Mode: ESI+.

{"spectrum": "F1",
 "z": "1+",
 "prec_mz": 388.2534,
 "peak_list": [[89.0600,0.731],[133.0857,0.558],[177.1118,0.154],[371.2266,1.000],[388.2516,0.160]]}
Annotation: C16H34O9, seen as [M+NH4]+; assigned to Octaethylene glycol, OCCOCCOCCOCCOCCOCCOCCOCCO. Class: Organooxygen compounds. (p = 0.92). RT = 1270 s.
Peak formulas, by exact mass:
388.2516 C16H38NO9+ (precursor)
371.2266 C16H35O9+ (NH3 lost)
177.1118 C8H17O4+
133.0857 C6H13O3+
89.0600 C4H9O2+
Structure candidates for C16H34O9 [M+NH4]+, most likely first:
92% Octaethylene glycol, OCCOCCOCCOCCOCCOCCOCCOCCO
8% not listed

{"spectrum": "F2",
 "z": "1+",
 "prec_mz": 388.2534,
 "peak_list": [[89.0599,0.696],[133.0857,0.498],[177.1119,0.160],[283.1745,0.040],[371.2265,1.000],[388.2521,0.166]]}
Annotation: C16H34O9, seen as [M+NH4]+; assigned to Octaethylene glycol, OCCOCCOCCOCCOCCOCCOCCOCCO. Class: Organooxygen compounds. (p = 0.92). RT = 1259 s.
Peak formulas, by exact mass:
388.2521 C16H38NO9+ (precursor)
371.2265 C16H35O9+ (NH3 lost)
177.1119 C8H17O4+
133.0857 C6H13O3+
89.0599 C4H9O2+
Structure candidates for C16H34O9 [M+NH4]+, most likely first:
92% Octaethylene glycol, OCCOCCOCCOCCOCCOCCOCCOCCO
8% not listed

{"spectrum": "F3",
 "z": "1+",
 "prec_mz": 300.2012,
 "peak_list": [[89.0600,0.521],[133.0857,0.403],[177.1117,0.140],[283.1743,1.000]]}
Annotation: C12H26O7, seen as [M+NH4]+; assigned to Hexaethylene glycol, OCCOCCOCCOCCOCCOCCO. Class: Organooxygen compounds. (p = 0.94). RT = 1291 s.
Peak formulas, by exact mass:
283.1743 C12H27O7+ (NH3 lost)
133.0857 C6H13O3+ (C6H17NO4 lost)
89.0600 C4H9O2+
Structure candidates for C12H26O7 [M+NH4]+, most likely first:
94% Hexaethylene glycol, OCCOCCOCCOCCOCCOCCO
6% not listed

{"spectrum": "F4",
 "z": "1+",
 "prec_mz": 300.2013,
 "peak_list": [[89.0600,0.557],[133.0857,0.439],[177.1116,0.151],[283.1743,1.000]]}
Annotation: C12H26O7, seen as [M+NH4]+; assigned to Hexaethylene glycol, OCCOCCOCCOCCOCCOCCO. (p = 0.94). RT = 1269 s.
Peak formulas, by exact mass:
283.1743 C12H27O7+ (NH3 lost)
133.0857 C6H13O3+ (C6H17NO4 lost)
89.0600 C4H9O2+
Structure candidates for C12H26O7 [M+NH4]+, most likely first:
94% Hexaethylene glycol, OCCOCCOCCOCCOCCOCCO
6% not listed

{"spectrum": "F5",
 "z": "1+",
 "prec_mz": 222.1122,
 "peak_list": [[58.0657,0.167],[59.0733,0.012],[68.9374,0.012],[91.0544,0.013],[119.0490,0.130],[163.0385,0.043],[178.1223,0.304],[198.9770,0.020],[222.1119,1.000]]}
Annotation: Ion formula C12H16NO3+; adduct and structure open. (p = 1.00). RT = 1312 s.
Peak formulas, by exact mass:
222.1119 C12H16NO3+ (precursor)
178.1223 C11H16NO+ (CO2 lost)
163.0385 C9H7O3+ (C3H9N lost)
119.0490 C8H7O+ (C4H9NO2 lost)
91.0544 C7H7+ (C5H9NO3 lost)
58.0657 C3H8N+ (C9H8O3 lost)
Structure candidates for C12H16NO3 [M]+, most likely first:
9% C[N+](C)(C)CC(=O)c1ccc(C(=O)O)cc1 (in silico)
7% C[N+](C)(C)C(C(=O)O)C(=O)c1ccccc1 (in silico)
84% not listed

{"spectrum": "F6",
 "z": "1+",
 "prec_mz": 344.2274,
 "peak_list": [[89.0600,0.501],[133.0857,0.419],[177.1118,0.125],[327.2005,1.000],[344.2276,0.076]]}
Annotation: C14H30O8, seen as [M+NH4]+; assigned to heptaethylene glycol, OCCOCCOCCOCCOCCOCCOCCO. Class: Organooxygen compounds. (p = 0.94). RT = 1257 s.
Peak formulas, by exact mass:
344.2276 C14H34NO8+ (precursor)
327.2005 C14H31O8+ (NH3 lost)
177.1118 C8H17O4+ (C6H17NO4 lost)
133.0857 C6H13O3+
89.0600 C4H9O2+
Structure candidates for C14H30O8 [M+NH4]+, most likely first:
94% heptaethylene glycol, OCCOCCOCCOCCOCCOCCOCCO
6% not listed

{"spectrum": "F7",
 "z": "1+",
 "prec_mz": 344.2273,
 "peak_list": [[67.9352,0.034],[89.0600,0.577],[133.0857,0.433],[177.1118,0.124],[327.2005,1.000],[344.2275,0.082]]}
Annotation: C14H30O8, seen as [M+NH4]+; assigned to heptaethylene glycol, OCCOCCOCCOCCOCCOCCOCCO. Class: Organooxygen compounds. (p = 0.94). RT = 1313 s.
Peak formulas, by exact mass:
344.2275 C14H34NO8+ (precursor)
327.2005 C14H31O8+ (NH3 lost)
177.1118 C8H17O4+ (C6H17NO4 lost)
133.0857 C6H13O3+
89.0600 C4H9O2+
Structure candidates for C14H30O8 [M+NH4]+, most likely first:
94% heptaethylene glycol, OCCOCCOCCOCCOCCOCCOCCO
6% not listed

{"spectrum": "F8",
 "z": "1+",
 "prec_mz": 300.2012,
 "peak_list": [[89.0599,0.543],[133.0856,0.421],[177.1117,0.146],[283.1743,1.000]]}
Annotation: C12H26O7, seen as [M+NH4]+; assigned to Hexaethylene glycol, OCCOCCOCCOCCOCCOCCO. (p = 0.94). RT = 1258 s.
Peak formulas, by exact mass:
283.1743 C12H27O7+ (NH3 lost)
133.0856 C6H13O3+ (C6H17NO4 lost)
89.0599 C4H9O2+
Structure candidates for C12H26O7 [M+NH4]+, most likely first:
94% Hexaethylene glycol, OCCOCCOCCOCCOCCOCCO
6% not listed

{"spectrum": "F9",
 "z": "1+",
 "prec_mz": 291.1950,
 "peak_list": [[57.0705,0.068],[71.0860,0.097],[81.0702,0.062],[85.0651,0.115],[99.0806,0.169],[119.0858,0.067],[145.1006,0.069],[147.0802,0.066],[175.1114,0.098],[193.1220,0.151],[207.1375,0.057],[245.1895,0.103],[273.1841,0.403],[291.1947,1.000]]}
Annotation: Ion formula C18H27O3+; adduct and structure open. (p = 0.98). RT = 1293 s.
Peak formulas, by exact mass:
291.1947 C18H27O3+ (precursor)
273.1841 C18H25O2+ (H2O lost)
245.1895 C17H25O+ (CH2O2 lost)
207.1375 C13H19O2+ (C5H8O lost)
193.1220 C12H17O2+ (C6H10O lost)
175.1114 C12H15O+ (C6H12O2 lost)
147.0802 C10H11O+ (C8H16O2 lost)
145.1006 C11H13+ (C7H14O3 lost)
119.0858 C9H11+ (C9H16O3 lost)
99.0806 C6H11O+ (C12H16O2 lost)
85.0651 C5H9O+
81.0702 C6H9+
71.0860 C5H11+
57.0705 C4H9+

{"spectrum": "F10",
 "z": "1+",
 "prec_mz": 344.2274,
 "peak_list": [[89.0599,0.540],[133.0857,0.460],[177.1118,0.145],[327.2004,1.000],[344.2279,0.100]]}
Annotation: C14H30O8, seen as [M+NH4]+; assigned to heptaethylene glycol, OCCOCCOCCOCCOCCOCCOCCO. Class: Organooxygen compounds. (p = 0.94). RT = 1302 s.
Peak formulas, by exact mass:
344.2279 C14H34NO8+ (precursor)
327.2004 C14H31O8+ (NH3 lost)
177.1118 C8H17O4+ (C6H17NO4 lost)
133.0857 C6H13O3+
89.0599 C4H9O2+
Structure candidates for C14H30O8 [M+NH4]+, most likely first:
94% heptaethylene glycol, OCCOCCOCCOCCOCCOCCOCCO
6% not listed

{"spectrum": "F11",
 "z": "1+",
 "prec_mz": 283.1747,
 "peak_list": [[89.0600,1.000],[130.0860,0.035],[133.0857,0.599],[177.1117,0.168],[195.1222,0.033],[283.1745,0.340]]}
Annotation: Putatively Hexaethylene glycol (C12H26O7, [M+H]+): OCCOCCOCCOCCOCCOCCO. Class: Organic oxygen compounds / Organooxygen compounds. RT = 1287 s.
Peak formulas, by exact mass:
283.1745 C12H27O7+ (precursor)
195.1222 C8H19O5+ (C4H8O2 lost)
177.1117 C8H17O4+ (C4H10O3 lost)
133.0857 C6H13O3+ (C6H14O4 lost)
89.0600 C4H9O2+ (C8H18O5 lost)

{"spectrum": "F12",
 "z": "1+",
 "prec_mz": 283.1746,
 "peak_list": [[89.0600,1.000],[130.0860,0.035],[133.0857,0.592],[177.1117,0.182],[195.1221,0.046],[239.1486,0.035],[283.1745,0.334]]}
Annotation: Hexaethylene glycol, C12H26O7, [M+H]+, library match (level 2). SMILES OCCOCCOCCOCCOCCOCCO. Class: Organic oxygen compounds / Organooxygen compounds. RT = 1276 s.
Peak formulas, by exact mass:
283.1745 C12H27O7+ (precursor)
239.1486 C10H23O6+ (C2H4O lost)
195.1221 C8H19O5+ (C4H8O2 lost)
177.1117 C8H17O4+ (C4H10O3 lost)
133.0857 C6H13O3+ (C6H14O4 lost)
89.0600 C4H9O2+ (C8H18O5 lost)

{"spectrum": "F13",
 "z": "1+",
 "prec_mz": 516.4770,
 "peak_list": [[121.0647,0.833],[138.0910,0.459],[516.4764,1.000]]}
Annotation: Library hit: CCCCCCCCCCCCCCCCCCCCCCCCCC(=O)NCCc1ccc(O)cc1; C34H61NO2; [M+H]+. Branching and double-bond position are not determined by this spectrum. RT = 1263 s.
Peak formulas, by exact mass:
516.4764 C34H62NO2+ (precursor)
138.0910 C8H12NO+
121.0647 C8H9O+

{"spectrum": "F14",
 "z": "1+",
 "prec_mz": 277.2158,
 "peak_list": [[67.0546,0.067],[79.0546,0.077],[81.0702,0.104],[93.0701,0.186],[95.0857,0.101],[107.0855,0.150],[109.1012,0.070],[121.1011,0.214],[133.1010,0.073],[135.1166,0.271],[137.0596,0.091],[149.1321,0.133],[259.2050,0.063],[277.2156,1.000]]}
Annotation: Ion formula C18H29O2+; adduct and structure open. (p = 1.00). RT = 1266 s.
Peak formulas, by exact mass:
277.2156 C18H29O2+ (precursor)
259.2050 C18H27O+ (H2O lost)
149.1321 C11H17+ (C7H12O2 lost)
137.0596 C8H9O2+ (C10H20 lost)
135.1166 C10H15+ (C8H14O2 lost)
133.1010 C10H13+ (C8H16O2 lost)
121.1011 C9H13+ (C9H16O2 lost)
109.1012 C8H13+ (C10H16O2 lost)
107.0855 C8H11+ (C10H18O2 lost)
95.0857 C7H11+ (C11H18O2 lost)
93.0701 C7H9+ (C11H20O2 lost)
81.0702 C6H9+ (C12H20O2 lost)
79.0546 C6H7+ (C12H22O2 lost)
67.0546 C5H7+

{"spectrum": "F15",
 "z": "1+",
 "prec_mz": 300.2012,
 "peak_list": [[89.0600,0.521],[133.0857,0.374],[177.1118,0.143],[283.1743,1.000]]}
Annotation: C12H26O7, seen as [M+NH4]+; assigned to Hexaethylene glycol, OCCOCCOCCOCCOCCOCCO. Class: Organooxygen compounds. (p = 0.94). RT = 1280 s.
Peak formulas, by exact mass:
283.1743 C12H27O7+ (NH3 lost)
133.0857 C6H13O3+ (C6H17NO4 lost)
89.0600 C4H9O2+
Structure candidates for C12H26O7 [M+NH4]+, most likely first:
94% Hexaethylene glycol, OCCOCCOCCOCCOCCOCCO
6% not listed

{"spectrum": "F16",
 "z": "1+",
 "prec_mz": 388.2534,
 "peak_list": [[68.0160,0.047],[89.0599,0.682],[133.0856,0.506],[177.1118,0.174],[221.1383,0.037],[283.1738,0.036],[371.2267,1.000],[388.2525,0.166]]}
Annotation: C16H34O9, seen as [M+NH4]+; assigned to Octaethylene glycol, OCCOCCOCCOCCOCCOCCOCCOCCO. Class: Organooxygen compounds. (p = 0.92). RT = 1282 s.
Peak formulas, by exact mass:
388.2525 C16H38NO9+ (precursor)
371.2267 C16H35O9+ (NH3 lost)
177.1118 C8H17O4+
133.0856 C6H13O3+
89.0599 C4H9O2+
Structure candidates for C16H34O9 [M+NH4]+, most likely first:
92% Octaethylene glycol, OCCOCCOCCOCCOCCOCCOCCOCCO
8% not listed

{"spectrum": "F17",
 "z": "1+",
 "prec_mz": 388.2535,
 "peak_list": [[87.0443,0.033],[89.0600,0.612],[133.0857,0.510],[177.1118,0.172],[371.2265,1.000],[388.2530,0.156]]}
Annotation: C16H34O9, seen as [M+NH4]+; assigned to Octaethylene glycol, OCCOCCOCCOCCOCCOCCOCCOCCO. Class: Organooxygen compounds. (p = 0.92). RT = 1308 s.
Peak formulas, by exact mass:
388.2530 C16H38NO9+ (precursor)
371.2265 C16H35O9+ (NH3 lost)
177.1118 C8H17O4+
133.0857 C6H13O3+
89.0600 C4H9O2+
Structure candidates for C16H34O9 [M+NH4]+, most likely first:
92% Octaethylene glycol, OCCOCCOCCOCCOCCOCCOCCOCCO
8% not listed

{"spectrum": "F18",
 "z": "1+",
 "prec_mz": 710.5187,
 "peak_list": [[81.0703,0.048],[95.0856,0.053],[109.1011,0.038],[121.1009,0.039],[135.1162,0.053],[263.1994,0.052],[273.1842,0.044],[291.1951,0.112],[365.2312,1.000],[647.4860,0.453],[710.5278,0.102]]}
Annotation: Precursor ion composition C40H72NO9+; no structure assigned. RT = 1255 s.
Peak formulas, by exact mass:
710.5278 C40H72NO9+ (precursor)
647.4860 C39H67O7+ (CH5NO2 lost)
365.2312 C21H33O5+
291.1951 C18H27O3+
273.1842 C18H25O2+
263.1994 C17H27O2+
135.1162 C10H15+
95.0856 C7H11+
81.0703 C6H9+

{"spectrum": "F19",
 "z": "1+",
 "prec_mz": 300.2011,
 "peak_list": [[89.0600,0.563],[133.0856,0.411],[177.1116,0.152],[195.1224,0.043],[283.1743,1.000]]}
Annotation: C12H26O7, seen as [M+NH4]+; assigned to Hexaethylene glycol, OCCOCCOCCOCCOCCOCCO. Class: Organooxygen compounds. (p = 0.94). RT = 1314 s.
Peak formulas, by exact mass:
283.1743 C12H27O7+ (NH3 lost)
195.1224 C8H19O5+ (C4H11NO2 lost)
133.0856 C6H13O3+ (C6H17NO4 lost)
89.0600 C4H9O2+
Structure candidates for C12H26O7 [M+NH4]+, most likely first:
94% Hexaethylene glycol, OCCOCCOCCOCCOCCOCCO
6% not listed

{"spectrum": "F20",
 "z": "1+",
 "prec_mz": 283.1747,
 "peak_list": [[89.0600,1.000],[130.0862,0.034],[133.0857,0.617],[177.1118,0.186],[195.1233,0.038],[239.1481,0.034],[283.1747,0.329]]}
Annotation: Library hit: Hexaethylene glycol; C12H26O7; [M+H]+; OCCOCCOCCOCCOCCOCCO. Regioisomers cannot be ruled out by MS2. May be an in-source fragment of F19. RT = 1310 s.
Peak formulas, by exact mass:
283.1747 C12H27O7+ (precursor)
239.1481 C10H23O6+ (C2H4O lost)
195.1233 C8H19O5+ (C4H8O2 lost)
177.1118 C8H17O4+ (C4H10O3 lost)
133.0857 C6H13O3+ (C6H14O4 lost)
89.0600 C4H9O2+ (C8H18O5 lost)

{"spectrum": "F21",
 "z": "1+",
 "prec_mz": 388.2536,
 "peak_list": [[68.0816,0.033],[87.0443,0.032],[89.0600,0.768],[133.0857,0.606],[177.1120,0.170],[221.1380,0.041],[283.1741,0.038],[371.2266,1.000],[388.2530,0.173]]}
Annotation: C16H34O9, seen as [M+NH4]+; assigned to Octaethylene glycol, OCCOCCOCCOCCOCCOCCOCCOCCO. Class: Organooxygen compounds. (p = 0.92). RT = 1296 s.
Peak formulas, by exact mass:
388.2530 C16H38NO9+ (precursor)
371.2266 C16H35O9+ (NH3 lost)
177.1120 C8H17O4+
133.0857 C6H13O3+
89.0600 C4H9O2+
Structure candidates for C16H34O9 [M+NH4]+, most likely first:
92% Octaethylene glycol, OCCOCCOCCOCCOCCOCCOCCOCCO
8% not listed

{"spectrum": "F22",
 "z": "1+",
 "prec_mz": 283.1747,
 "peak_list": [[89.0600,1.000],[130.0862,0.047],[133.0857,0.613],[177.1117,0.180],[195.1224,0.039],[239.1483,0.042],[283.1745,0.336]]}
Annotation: Hexaethylene glycol, C12H26O7, [M+H]+, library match (level 2). SMILES OCCOCCOCCOCCOCCOCCO. Compound class: Organic oxygen compounds / Organooxygen compounds. RT = 1265 s.
Peak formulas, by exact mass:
283.1745 C12H27O7+ (precursor)
239.1483 C10H23O6+ (C2H4O lost)
195.1224 C8H19O5+ (C4H8O2 lost)
177.1117 C8H17O4+ (C4H10O3 lost)
133.0857 C6H13O3+ (C6H14O4 lost)
89.0600 C4H9O2+ (C8H18O5 lost)

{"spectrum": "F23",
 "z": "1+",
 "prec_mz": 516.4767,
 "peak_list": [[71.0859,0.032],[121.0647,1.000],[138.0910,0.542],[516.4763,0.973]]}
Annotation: C34H61NO2, [M+H]+, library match (level 2). SMILES CCCCCCCCCCCCCCCCCCCCCCCCCC(=O)NCCc1ccc(O)cc1 Branching and double-bond position are not determined by this spectrum. Belongs to Phenols. RT = 1274 s.
Peak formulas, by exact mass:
516.4763 C34H62NO2+ (precursor)
138.0910 C8H12NO+
121.0647 C8H9O+
71.0859 C5H11+

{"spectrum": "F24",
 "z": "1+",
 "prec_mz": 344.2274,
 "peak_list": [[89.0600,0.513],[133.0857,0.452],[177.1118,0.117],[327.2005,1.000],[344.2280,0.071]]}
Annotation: C14H30O8, seen as [M+NH4]+; assigned to heptaethylene glycol, OCCOCCOCCOCCOCCOCCOCCO. (p = 0.94). RT = 1290 s.
Peak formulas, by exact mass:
344.2280 C14H34NO8+ (precursor)
327.2005 C14H31O8+ (NH3 lost)
177.1118 C8H17O4+ (C6H17NO4 lost)
133.0857 C6H13O3+
89.0600 C4H9O2+
Structure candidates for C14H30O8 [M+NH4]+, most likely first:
94% heptaethylene glycol, OCCOCCOCCOCCOCCOCCOCCO
6% not listed

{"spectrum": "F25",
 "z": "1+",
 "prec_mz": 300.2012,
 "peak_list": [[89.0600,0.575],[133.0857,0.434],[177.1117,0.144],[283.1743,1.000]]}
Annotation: C12H26O7, seen as [M+NH4]+; assigned to Hexaethylene glycol, OCCOCCOCCOCCOCCOCCO. Class: Organooxygen compounds. (p = 0.94). RT = 1303 s.
Peak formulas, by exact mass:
283.1743 C12H27O7+ (NH3 lost)
133.0857 C6H13O3+ (C6H17NO4 lost)
89.0600 C4H9O2+
Structure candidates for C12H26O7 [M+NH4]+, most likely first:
94% Hexaethylene glycol, OCCOCCOCCOCCOCCOCCO
6% not listed

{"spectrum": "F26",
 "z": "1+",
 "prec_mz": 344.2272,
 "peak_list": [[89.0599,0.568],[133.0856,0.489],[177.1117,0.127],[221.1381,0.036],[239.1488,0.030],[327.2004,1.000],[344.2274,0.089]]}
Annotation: C14H30O8, seen as [M+NH4]+; assigned to heptaethylene glycol, OCCOCCOCCOCCOCCOCCOCCO. Class: Organooxygen compounds. (p = 0.95). RT = 1278 s.
Peak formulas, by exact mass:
344.2274 C14H34NO8+ (precursor)
327.2004 C14H31O8+ (NH3 lost)
177.1117 C8H17O4+ (C6H17NO4 lost)
133.0856 C6H13O3+
89.0599 C4H9O2+
Structure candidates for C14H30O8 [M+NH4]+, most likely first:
95% heptaethylene glycol, OCCOCCOCCOCCOCCOCCOCCO
5% not listed

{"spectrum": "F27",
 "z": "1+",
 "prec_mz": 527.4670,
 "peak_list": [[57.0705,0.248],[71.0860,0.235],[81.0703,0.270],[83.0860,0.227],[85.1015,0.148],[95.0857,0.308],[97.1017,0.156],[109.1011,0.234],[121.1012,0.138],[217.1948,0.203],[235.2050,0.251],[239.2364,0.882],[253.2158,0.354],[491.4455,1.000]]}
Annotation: C32H63O5+; most likely C32H62O5 as [M+H]+. No structure assigned. (p = 0.78). RT = 1298 s.
Peak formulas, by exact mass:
491.4455 C32H59O3+ (2 H2O lost)
253.2158 C16H29O2+
239.2364 C16H31O+
235.2050 C16H27O+
217.1948 C16H25+
121.1012 C9H13+
109.1011 C8H13+
97.1017 C7H13+
95.0857 C7H11+
85.1015 C6H13+
83.0860 C6H11+
81.0703 C6H9+
71.0860 C5H11+
57.0705 C4H9+

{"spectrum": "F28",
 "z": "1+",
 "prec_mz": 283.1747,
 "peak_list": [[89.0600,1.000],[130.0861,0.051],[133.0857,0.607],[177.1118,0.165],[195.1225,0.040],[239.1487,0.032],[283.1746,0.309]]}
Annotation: Level 2: Hexaethylene glycol | C12H26O7 | [M+H]+ | OCCOCCOCCOCCOCCOCCO. Class: Organic oxygen compounds / Organooxygen compounds. RT = 1299 s.
Peak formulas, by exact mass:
283.1746 C12H27O7+ (precursor)
239.1487 C10H23O6+ (C2H4O lost)
195.1225 C8H19O5+ (C4H8O2 lost)
177.1118 C8H17O4+ (C4H10O3 lost)
133.0857 C6H13O3+ (C6H14O4 lost)
89.0600 C4H9O2+ (C8H18O5 lost)

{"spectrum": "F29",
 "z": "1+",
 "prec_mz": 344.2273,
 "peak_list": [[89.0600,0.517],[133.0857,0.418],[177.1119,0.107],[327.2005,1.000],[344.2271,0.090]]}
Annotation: C14H30O8, seen as [M+NH4]+; assigned to heptaethylene glycol, OCCOCCOCCOCCOCCOCCOCCO. Class: Organooxygen compounds. (p = 0.94). RT = 1267 s.
Peak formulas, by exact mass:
344.2271 C14H34NO8+ (precursor)
327.2005 C14H31O8+ (NH3 lost)
177.1119 C8H17O4+ (C6H17NO4 lost)
133.0857 C6H13O3+
89.0600 C4H9O2+
Structure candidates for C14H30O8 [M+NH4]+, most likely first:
94% heptaethylene glycol, OCCOCCOCCOCCOCCOCCOCCO
6% not listed

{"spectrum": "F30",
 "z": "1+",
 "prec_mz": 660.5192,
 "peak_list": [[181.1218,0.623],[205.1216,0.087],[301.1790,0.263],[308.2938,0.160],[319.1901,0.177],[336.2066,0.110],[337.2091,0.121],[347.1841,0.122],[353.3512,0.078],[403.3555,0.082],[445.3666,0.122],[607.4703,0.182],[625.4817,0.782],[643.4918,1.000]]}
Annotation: C40H70NO6+; most likely C40H66O6 as [M+NH4]+. No structure assigned. (p = 0.93). RT = 1291 s.
Peak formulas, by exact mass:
643.4918 C40H67O6+ (NH3 lost)
625.4817 C40H65O5+ (H2O + NH3 lost)
607.4703 C40H63O4+ (2 H2O + NH3 lost)
445.3666 C29H49O3+
403.3555 C27H47O2+
347.1841 C20H27O5+
319.1901 C19H27O4+
308.2938 C20H38NO+
301.1790 C19H25O3+
205.1216 C13H17O2+
181.1218 C11H17O2+
Structure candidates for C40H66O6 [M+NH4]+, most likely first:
26% Cc1c(C)c2c(c(C)c1OCC(=O)CC(CCC(=O)C(C)C)C(=O)O)CCC(C)(CCCC(C)CCCC(C)CCCC(C)C)O2
74% not listed

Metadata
Sample origin: Solanum argenteum
Instrument: Q Exactive Plus
Preparation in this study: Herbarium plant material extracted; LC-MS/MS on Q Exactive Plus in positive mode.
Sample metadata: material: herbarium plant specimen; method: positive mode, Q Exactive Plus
Dataset: RFA Herbarium Solanum samples 2018
Tags: Solanum, Herbarium
